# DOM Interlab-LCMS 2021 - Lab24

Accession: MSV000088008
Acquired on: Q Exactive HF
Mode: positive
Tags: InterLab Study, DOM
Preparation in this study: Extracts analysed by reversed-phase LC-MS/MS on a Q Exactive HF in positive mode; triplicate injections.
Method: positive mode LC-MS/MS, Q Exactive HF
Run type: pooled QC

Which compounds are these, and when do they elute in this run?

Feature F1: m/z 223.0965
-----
149.024 : 999 <C8H5O3+ (loss of C4H10O)>,
177.055 : 313 <C10H9O3+ (loss of C2H6O)>,
217.132 : 134,
217.144 : 95,
223.094 : 124 <C12H15O4+ precursor>
-----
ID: Ion C12H15O4+, likely [M+H]+ of C12H14O4; structure open. Retention 26.6 min.
Chance of each structure for C12H14O4 [M+H]+: Diethyl phthalate, CCOC(=O)c1ccccc1C(=O)OCC (0.48); something else (0.52)

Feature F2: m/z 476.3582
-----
57.034 : 38,
81.070 : 37,
117.055 : 396 <C5H9O3+>,
135.117 : 32,
159.065 : 70 <C7H11O4+>,
265.253 : 97 <C18H33O+>,
304.167 : 48,
339.289 : 274 <C21H39O3+>,
381.300 : 999 <C23H41O4+ (loss of C2H9NO3)>,
441.321 : 57 <C25H45O6+ (loss of H2O + NH3)>
-----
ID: Ion C25H50NO7+, likely [M+NH4]+ of C25H46O7; structure open. Retention 25.1 min.
Chance of each structure for C25H46O7 [M+NH4]+: CCCCCCCCCCCCCCCC(CC(=O)OC(CO)COC(C)=O)OC(C)=O (0.09); something else (0.91)

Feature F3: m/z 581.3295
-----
57.921 : 31,
109.101 : 31,
159.065 : 87 <C7H11O4+>,
218.874 : 59,
303.230 : 39 <C18H32NaO2+>,
379.284 : 66 <C23H39O4+>,
423.272 : 67 <C22H40NaO6+>,
461.288 : 184 <C25H42NaO6+>,
521.309 : 779 <C27H46NaO8+ (loss of C2H4O2)>,
581.329 : 999 <C29H50NaO10+ precursor>
-----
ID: Ion C29H50NaO10+, likely [M+Na]+ of C29H50O10; structure open. Retention 25.0 min.

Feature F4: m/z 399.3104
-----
81.070 : 206 <C6H9+>,
83.086 : 233 <C6H11+>,
95.086 : 278 <C7H11+>,
117.055 : 441 <C5H9O3+>,
121.101 : 245 <C9H13+>,
135.117 : 189 <C10H15+>,
247.242 : 215 <C18H31+>,
265.253 : 597 <C18H33O+>,
339.290 : 999 <C21H39O3+ (loss of C2H4O2)>,
399.310 : 509 <C23H43O5+ precursor>
-----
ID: The ion is C23H43O5+. Class: Glycerolipids. Retention 23.7 min.

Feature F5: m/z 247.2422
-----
67.054 : 63 <C5H7+>,
81.070 : 98 <C6H9+>,
93.070 : 77 <C7H9+>,
95.086 : 122 <C7H11+>,
107.086 : 114 <C8H11+>,
109.101 : 71 <C8H13+>,
121.101 : 394 <C9H13+>,
135.117 : 336 <C10H15+>,
149.133 : 139 <C11H17+ (loss of C7H14)>,
247.242 : 999 <C18H31+ precursor>
-----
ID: The ion is C18H31+. Retention 23.7 min.

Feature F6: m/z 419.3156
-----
57.070 : 170 <C4H9+>,
63.043 : 30,
71.086 : 303 <C5H11+>,
85.101 : 307 <C6H13+>,
127.148 : 39,
149.023 : 999 <C8H5O3+>,
167.034 : 83 <C8H7O4+>,
249.074 : 30,
311.174 : 31,
409.666 : 31
-----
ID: Level 4: C26H43O4+. Retention 26.9 min.

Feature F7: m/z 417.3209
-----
81.070 : 163 <C6H9+>,
83.086 : 155 <C6H11+>,
95.086 : 185 <C7H11+>,
97.101 : 147 <C7H13+>,
109.101 : 150 <C8H13+>,
121.101 : 251 <C9H13+>,
135.117 : 234 <C10H15+>,
247.242 : 474,
265.253 : 999 <C18H33O+>,
339.289 : 896 <C21H39O3+ (loss of C2H6O3)>
-----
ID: Ion C23H45O6+, likely [M+H]+ of C23H44O6; structure open. Retention 23.8 min.

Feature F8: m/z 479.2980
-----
89.100 : 16,
98.026 : 16,
110.871 : 15,
168.051 : 16,
304.168 : 60,
321.240 : 172 <C18H34NaO3+>,
419.277 : 271 <C23H40NaO5+ (loss of C2H4O2)>,
479.298 : 999 <C25H44NaO7+ precursor>
-----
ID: Ion C25H44NaO7+, likely [M+Na]+ of C25H44O7; structure open. Retention 24.7 min.

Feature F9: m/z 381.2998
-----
69.070 : 150 <C5H9+>,
81.070 : 126 <C6H9+>,
83.086 : 142 <C6H11+>,
95.086 : 208 <C7H11+>,
97.101 : 133 <C7H13+>,
109.101 : 118 <C8H13+>,
121.101 : 90 <C9H13+>,
135.117 : 72 <C10H15+>,
265.252 : 130 <C18H33O+>,
381.300 : 999 <C23H41O4+ precursor>
-----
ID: The ion is C23H41O4+. Class: Glycerolipids. Retention 24.4 min.

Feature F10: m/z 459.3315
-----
83.085 : 58 <C6H11+>,
95.086 : 93 <C7H11+>,
97.101 : 58 <C7H13+>,
109.101 : 60 <C8H13+>,
117.055 : 437 <C5H9O3+>,
121.101 : 52 <C9H13+>,
159.065 : 116 <C7H11O4+>,
265.253 : 114 <C18H33O+>,
339.290 : 225 <C21H39O3+>,
381.300 : 999 <C23H41O4+ (loss of C2H6O3)>
-----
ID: Ion C25H47O7+, likely [M+H]+ of C25H46O7; structure open. Retention 25.1 min.
Chance of each structure for C25H46O7 [M+H]+: CCCCCCCCCCCCCCCC(CC(=O)OC(CO)COC(C)=O)OC(C)=O (0.09); something else (0.91)

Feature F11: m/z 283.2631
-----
57.070 : 619 <C4H9+>,
69.070 : 576 <C5H9+>,
71.086 : 523 <C5H11+>,
83.086 : 679 <C6H11+>,
95.086 : 504 <C7H11+>,
97.101 : 590 <C7H13+>,
135.117 : 609 <C10H15+>,
149.133 : 500 <C11H17+>,
247.242 : 999 <C18H31+ (loss of 2 H2O)>,
265.253 : 742 <C18H33O+ (loss of H2O)>
-----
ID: The ion is C18H35O2+. Retention 24.6 min.

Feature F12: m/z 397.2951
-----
69.070 : 139 <C5H9+>,
83.086 : 111 <C6H11+>,
85.101 : 185 <C6H13+>,
95.086 : 161 <C7H11+>,
97.101 : 196 <C7H13+>,
109.101 : 117 <C8H13+>,
113.096 : 302 <C7H13O+>,
299.258 : 337 <C18H35O3+ (loss of C5H6O2)>,
304.166 : 154,
397.295 : 999 <C23H41O5+ precursor>
-----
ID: The ion is C23H41O5+. Retention 24.7 min.

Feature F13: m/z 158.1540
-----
52.017 : 23,
57.070 : 27 <C4H9+>,
65.050 : 23,
85.990 : 20,
90.977 : 21,
98.109 : 20,
102.092 : 167 <C5H12NO+ (loss of C4H8)>,
158.154 : 999 <C9H20NO+ precursor>
-----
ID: Ion C9H20NO+, likely [M+H]+ of C9H19NO; structure open. Retention 23.6 min.

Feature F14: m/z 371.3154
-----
57.070 : 56 <C4H9+>,
71.086 : 90 <C5H11+>,
83.049 : 42,
101.060 : 300 <C5H9O2+>,
111.044 : 160 <C6H7O2+>,
129.055 : 559 <C6H9O3+>,
147.065 : 999 <C6H11O4+>,
218.778 : 61,
218.788 : 43,
304.171 : 64
-----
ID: [M+H]+ of C22H42O4. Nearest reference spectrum Di(2-ethylhexyl) adipate, CCCCC(CC)COC(=O)CCCCC(=O)OCC(CC)CCCC; the fit is partial, so an isomer is as likely. Belongs to Lipids and lipid-like molecules > Fatty Acyls. Retention 28.5 min.
